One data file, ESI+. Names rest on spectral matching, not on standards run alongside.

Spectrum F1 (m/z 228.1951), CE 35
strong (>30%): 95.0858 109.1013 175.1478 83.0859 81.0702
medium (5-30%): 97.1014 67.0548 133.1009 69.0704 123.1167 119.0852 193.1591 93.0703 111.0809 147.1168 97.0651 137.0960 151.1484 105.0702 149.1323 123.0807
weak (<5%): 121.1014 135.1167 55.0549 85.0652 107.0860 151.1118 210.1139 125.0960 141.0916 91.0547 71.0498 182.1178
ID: The ion is C13H26NO2+. Class: Fatty Acyls. Estimated probability 1.00. Retention time: 1373 s.
Peak formulas, by exact mass: 55.0549 C4H7+ (C9H19NO2 lost) | 67.0548 C5H7+ (C8H19NO2 lost) | 69.0704 C5H9+ (C8H17NO2 lost) | 81.0702 C6H9+ (C7H17NO2 lost) | 83.0859 C6H11+ (C7H15NO2 lost) | 85.0652 C5H9O+ (C8H17NO lost) | 93.0703 C7H9+ (C6H17NO2 lost) | 95.0858 C7H11+ (C6H15NO2 lost) | 97.0651 C6H9O+ (C7H17NO lost) | 97.1014 C7H13+ (C6H13NO2 lost) | 105.0702 C8H9+ (C5H17NO2 lost) | 109.1013 C8H13+ (C5H13NO2 lost) | 111.0809 C7H11O+ (C6H15NO lost) | 119.0852 C9H11+ (C4H15NO2 lost) | 121.1014 C9H13+ (C4H13NO2 lost) | 123.0807 C8H11O+ (C5H15NO lost) | 123.1167 C9H15+ (C4H11NO2 lost) | 133.1009 C10H13+ (C3H13NO2 lost) | 135.1167 C10H15+ (C3H11NO2 lost) | 147.1168 C11H15+ (C2H11NO2 lost) | 149.1323 C11H17+ (C2H9NO2 lost) | 151.1484 C11H19+ (C2H7NO2 lost) | 175.1478 C13H19+ (2 H2O + NH3 lost) | 193.1591 C13H21O+ (H2O + NH3 lost)

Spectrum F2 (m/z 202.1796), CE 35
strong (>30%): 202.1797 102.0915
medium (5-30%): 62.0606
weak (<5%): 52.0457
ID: The ion is C11H24NO2+. Estimated probability 0.98. Retention time: 1002 s.
Peak formulas, by exact mass: 62.0606 C2H8NO+ (C9H16O lost) | 102.0915 C5H12NO+ (C6H12O lost) | 202.1797 C11H24NO2+ (precursor)
Structure candidates for C11H23NO2 [M+H]+, most likely first: 4-Hydroxy-1-(2-hydroxyethyl)-2,2,6,6-tetramethylpiperidine, CC1(C)CC(O)CC(C)(C)N1CCO 0.35 | other 0.65

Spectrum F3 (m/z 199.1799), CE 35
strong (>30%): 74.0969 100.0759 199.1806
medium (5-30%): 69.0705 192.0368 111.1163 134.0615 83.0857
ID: C11H23N2O+; most likely C11H22N2O as [M+H]+. No structure assigned. Estimated probability 0.90. Retention time: 1211 s.
Peak formulas, by exact mass: 69.0705 C5H9+ (C6H14N2O lost) | 74.0969 C4H12N+ (C7H11NO lost) | 83.0857 C6H11+ (C5H12N2O lost) | 100.0759 C5H10NO+ (C6H13N lost) | 111.1163 C8H15+ (C3H8N2O lost) | 199.1806 C11H23N2O+ (precursor)
Structure candidates for C11H22N2O [M+H]+, most likely first: 3-cyclohexyl-1,1-diethylurea, CCN(CC)C(=O)NC1CCCCC1 0.11 | other 0.89

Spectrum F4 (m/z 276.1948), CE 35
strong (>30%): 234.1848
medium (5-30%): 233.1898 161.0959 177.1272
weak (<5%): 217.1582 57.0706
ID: The ion is C17H26NO2+. Estimated probability 0.93. Retention time: 1366 s.
Peak formulas, by exact mass: 57.0706 C4H9+ | 161.0959 C11H13O+ (C6H13NO lost) | 177.1272 C12H17O+ (C5H9NO lost) | 217.1582 C15H21O+ (C2H5NO lost) | 233.1898 C16H25O+ (HNCO lost) | 234.1848 C15H24NO+ (C2H2O lost)
Structure candidates for C17H25NO2 [M+H]+, most likely first: CC(C)(C)c1cc(C2CC(=O)N2)cc(C(C)(C)C)c1O (in silico) 0.10 | 3-(3,5-ditert-butyl-2-hydroxyphenyl)prop-2-enamide, CC(C)(C)c1cc(C=CC(N)=O)c(O)c(C(C)(C)C)c1 0.03 | other 0.87

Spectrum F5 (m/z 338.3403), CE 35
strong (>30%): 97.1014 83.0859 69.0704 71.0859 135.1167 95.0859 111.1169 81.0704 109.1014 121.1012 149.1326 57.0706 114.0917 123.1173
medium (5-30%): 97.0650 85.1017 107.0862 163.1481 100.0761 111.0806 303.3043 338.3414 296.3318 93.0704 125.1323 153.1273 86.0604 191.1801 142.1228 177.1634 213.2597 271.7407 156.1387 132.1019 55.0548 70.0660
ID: FA 22:1 amide, C22H43NO, [M+H]+ (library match). Retention time: 1379 s.
Peak formulas, by exact mass: 57.0706 C4H9+ | 69.0704 C5H9+ | 71.0859 C5H11+ | 81.0704 C6H9+ | 83.0859 C6H11+ | 85.1017 C6H13+ | 86.0604 C4H8NO+ | 93.0704 C7H9+ | 95.0859 C7H11+ | 97.0650 C6H9O+ | 97.1014 C7H13+ | 100.0761 C5H10NO+ | 107.0862 C8H11+ | 109.1014 C8H13+ | 111.0806 C7H11O+ | 111.1169 C8H15+ | 114.0917 C6H12NO+ | 121.1012 C9H13+ | 123.1173 C9H15+ | 125.1323 C9H17+ | 135.1167 C10H15+ | 142.1228 C8H16NO+ (C14H28 lost) | 149.1326 C11H17+ (C11H27NO lost) | 153.1273 C10H17O+ (C12H27N lost) | 156.1387 C9H18NO+ (C13H26 lost) | 163.1481 C12H19+ (C10H25NO lost) | 177.1634 C13H21+ (C9H23NO lost) | 303.3043 C22H39+ (H2O + NH3 lost) | 338.3414 C22H44NO+ (precursor)

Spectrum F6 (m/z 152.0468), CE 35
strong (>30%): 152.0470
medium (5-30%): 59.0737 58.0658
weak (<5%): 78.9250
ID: The ion is C6H11KNO+. This ion alone may not settle the call. Estimated probability 0.98. Retention time: 1015 s.
Peak formulas, by exact mass: 58.0658 C3H8N+ (C3H3KO lost) | 152.0470 C6H11KNO+ (precursor)

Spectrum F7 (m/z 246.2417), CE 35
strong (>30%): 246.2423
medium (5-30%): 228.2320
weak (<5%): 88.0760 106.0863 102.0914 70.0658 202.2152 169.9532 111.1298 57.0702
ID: The ion is C14H32NO2+. Estimated probability 1.00. Retention time: 1389 s.
Peak formulas, by exact mass: 57.0702 C4H9+ (C10H23NO2 lost) | 228.2320 C14H30NO+ (H2O lost) | 246.2423 C14H32NO2+ (precursor)

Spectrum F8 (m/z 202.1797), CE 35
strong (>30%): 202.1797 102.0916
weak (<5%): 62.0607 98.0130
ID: The ion is C11H24NO2+. Estimated probability 0.98. Retention time: 1356 s.
Peak formulas, by exact mass: 62.0607 C2H8NO+ (C9H16O lost) | 102.0916 C5H12NO+ (C6H12O lost) | 202.1797 C11H24NO2+ (precursor)
Structure candidates for C11H23NO2 [M+H]+, most likely first: 4-Hydroxy-1-(2-hydroxyethyl)-2,2,6,6-tetramethylpiperidine, CC1(C)CC(O)CC(C)(C)N1CCO 0.24 | other 0.76

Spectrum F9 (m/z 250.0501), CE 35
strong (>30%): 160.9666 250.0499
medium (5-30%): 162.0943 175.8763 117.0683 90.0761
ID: The ion is C7H17KNO4S+. This ion alone may not settle the call. Estimated probability 0.96. Retention time: 1151 s.
Peak formulas, by exact mass: 160.9666 C3H6KO3S+ (C4H11NO lost) | 250.0499 C7H17KNO4S+ (precursor)

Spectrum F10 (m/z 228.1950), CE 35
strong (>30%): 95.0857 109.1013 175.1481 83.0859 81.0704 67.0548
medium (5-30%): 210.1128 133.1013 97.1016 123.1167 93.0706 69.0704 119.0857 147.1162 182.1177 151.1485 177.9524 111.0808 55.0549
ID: The ion is C13H26NO2+. Estimated probability 1.00. Retention time: 1396 s.
Peak formulas, by exact mass: 55.0549 C4H7+ (C9H19NO2 lost) | 67.0548 C5H7+ (C8H19NO2 lost) | 69.0704 C5H9+ (C8H17NO2 lost) | 81.0704 C6H9+ (C7H17NO2 lost) | 83.0859 C6H11+ (C7H15NO2 lost) | 93.0706 C7H9+ (C6H17NO2 lost) | 95.0857 C7H11+ (C6H15NO2 lost) | 97.1016 C7H13+ (C6H13NO2 lost) | 109.1013 C8H13+ (C5H13NO2 lost) | 111.0808 C7H11O+ (C6H15NO lost) | 119.0857 C9H11+ (C4H15NO2 lost) | 123.1167 C9H15+ (C4H11NO2 lost) | 133.1013 C10H13+ (C3H13NO2 lost) | 147.1162 C11H15+ (C2H11NO2 lost) | 151.1485 C11H19+ (C2H7NO2 lost) | 175.1481 C13H19+ (2 H2O + NH3 lost)

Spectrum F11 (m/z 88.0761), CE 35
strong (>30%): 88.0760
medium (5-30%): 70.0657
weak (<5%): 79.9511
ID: The ion is C4H10NO+. Estimated probability 0.92. Retention time: 1169 s.
Peak formulas, by exact mass: 70.0657 C4H8N+ (H2O lost) | 88.0760 C4H10NO+ (precursor)
Structure candidates for C4H9NO [M+H]+, most likely first: 2-(1-Aziridinyl)ethanol, OCCN1CC1 0.06 | (1-methylaziridin-2-yl)methanol, CN1CC1CO 0.04 | 3-aminobut-3-en-2-ol, C=C(N)C(C)O 0.03 | other 0.87

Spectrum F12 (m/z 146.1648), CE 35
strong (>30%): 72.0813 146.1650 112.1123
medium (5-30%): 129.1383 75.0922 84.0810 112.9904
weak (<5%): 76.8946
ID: Level 2: spermidine | C7H19N3 | [M+H]+ | NCCCCNCCCN. Retention time: 978 s.
Peak formulas, by exact mass: 72.0813 C4H10N+ (C3H10N2 lost) | 75.0922 C3H11N2+ (C4H9N lost) | 129.1383 C7H17N2+ (NH3 lost) | 146.1650 C7H20N3+ (precursor)

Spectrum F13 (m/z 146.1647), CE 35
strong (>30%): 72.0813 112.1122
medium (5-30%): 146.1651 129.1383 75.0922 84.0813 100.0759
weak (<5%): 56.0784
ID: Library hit: spermidine; C7H19N3; [M+H]+; NCCCCNCCCN. Stereochemistry is not determined. Retention time: 1049 s.
Peak formulas, by exact mass: 72.0813 C4H10N+ (C3H10N2 lost) | 75.0922 C3H11N2+ (C4H9N lost) | 129.1383 C7H17N2+ (NH3 lost) | 146.1651 C7H20N3+ (precursor)

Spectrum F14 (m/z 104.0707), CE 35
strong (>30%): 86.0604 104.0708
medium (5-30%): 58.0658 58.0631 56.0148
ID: The ion is C4H10NO2+. Estimated probability 0.91. Retention time: 1386 s.
Peak formulas, by exact mass: 58.0658 C3H8N+ (CH2O2 lost) | 86.0604 C4H8NO+ (H2O lost) | 104.0708 C4H10NO2+ (precursor)
Structure candidates for C4H9NO2 [M+H]+, most likely first: HBA, CC(O)CC(N)=O 0.12 | 3-amino-2-hydroxybutanal, CC(N)C(O)C=O 0.07 | other 0.81

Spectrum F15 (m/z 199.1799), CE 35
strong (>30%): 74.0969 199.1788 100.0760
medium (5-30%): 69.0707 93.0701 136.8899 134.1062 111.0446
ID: C11H23N2O+; most likely C11H22N2O as [M+H]+. No structure assigned. Class: Organic carbonic acids and derivatives. Estimated probability 0.93. Retention time: 1429 s.
Peak formulas, by exact mass: 69.0707 C5H9+ (C6H14N2O lost) | 74.0969 C4H12N+ (C7H11NO lost) | 93.0701 C7H9+ (C4H14N2O lost) | 100.0760 C5H10NO+ (C6H13N lost) | 199.1788 C11H23N2O+ (precursor)
Structure candidates for C11H22N2O [M+H]+, most likely first: 3-cyclohexyl-1,1-diethylurea, CCN(CC)C(=O)NC1CCCCC1 0.20 | other 0.80

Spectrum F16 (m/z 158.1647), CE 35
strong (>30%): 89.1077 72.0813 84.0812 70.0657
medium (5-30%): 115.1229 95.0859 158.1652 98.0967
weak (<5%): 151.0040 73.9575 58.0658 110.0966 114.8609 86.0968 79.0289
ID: C8H20N3+; most likely C8H19N3 as [M+H]+. No structure assigned. Estimated probability 0.96. Retention time: 1063 s.
Peak formulas, by exact mass: 58.0658 C3H8N+ (C5H12N2 lost) | 70.0657 C4H8N+ (C4H12N2 lost) | 72.0813 C4H10N+ (C4H10N2 lost) | 84.0812 C5H10N+ (C3H10N2 lost) | 86.0968 C5H12N+ (C3H8N2 lost) | 89.1077 C4H13N2+ (C4H7N lost) | 98.0967 C6H12N+ (C2H8N2 lost) | 115.1229 C6H15N2+ (C2H5N lost) | 158.1652 C8H20N3+ (precursor)
Structure candidates for C8H19N3 [M+H]+, most likely first: NCC=CCNCCCCN (in silico) 0.15 | CNCCCNCC=CCN (in silico) 0.03 | other 0.82

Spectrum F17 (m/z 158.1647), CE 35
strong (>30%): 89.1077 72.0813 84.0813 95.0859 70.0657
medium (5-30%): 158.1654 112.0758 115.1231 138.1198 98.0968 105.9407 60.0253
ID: C8H20N3+; most likely C8H19N3 as [M+H]+. No structure assigned. Estimated probability 0.94. Retention time: 1039 s.
Peak formulas, by exact mass: 70.0657 C4H8N+ (C4H12N2 lost) | 72.0813 C4H10N+ (C4H10N2 lost) | 84.0813 C5H10N+ (C3H10N2 lost) | 89.1077 C4H13N2+ (C4H7N lost) | 98.0968 C6H12N+ (C2H8N2 lost) | 115.1231 C6H15N2+ (C2H5N lost) | 158.1654 C8H20N3+ (precursor)
Structure candidates for C8H19N3 [M+H]+, most likely first: NCC=CCNCCCCN (in silico) 0.15 | CNCCCNCC=CCN (in silico) 0.03 | other 0.82

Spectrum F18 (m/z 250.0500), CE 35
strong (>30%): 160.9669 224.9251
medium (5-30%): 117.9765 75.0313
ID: The ion is C7H17KNO4S+. This ion alone may not settle the call. Estimated probability 0.97. Retention time: 1218 s.
Peak formulas, by exact mass: 160.9669 C3H6KO3S+ (C4H11NO lost)

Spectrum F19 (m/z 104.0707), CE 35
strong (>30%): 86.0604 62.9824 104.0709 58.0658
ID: The ion is C4H10NO2+. Estimated probability 0.94. Retention time: 1069 s.
Peak formulas, by exact mass: 58.0658 C3H8N+ (CH2O2 lost) | 86.0604 C4H8NO+ (H2O lost) | 104.0709 C4H10NO2+ (precursor)
Structure candidates, most likely first: 1-hydroxy-1-(methylamino)propan-2-one, CNC(O)C(C)=O as [M+H]+ 0.05 | 3-amino-1-hydroxybutan-2-one, CC(N)C(=O)CO as [M+H]+ 0.04 | beta-Butyrolactone, CC1CC(=O)O1 as [M+NH4]+ 0.03 | other 0.88

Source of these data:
Source: Mus musculus
Acquired on: Thermo Q Exactive Orbitrap
Time: embryonic day 10
Genotype: Akita diabetic dam
Health: diabetic pregnancy (hyperglycemic)
Material: fetal heart
Treatment: 13C-glucose infusion of dam for 3 hours
Study: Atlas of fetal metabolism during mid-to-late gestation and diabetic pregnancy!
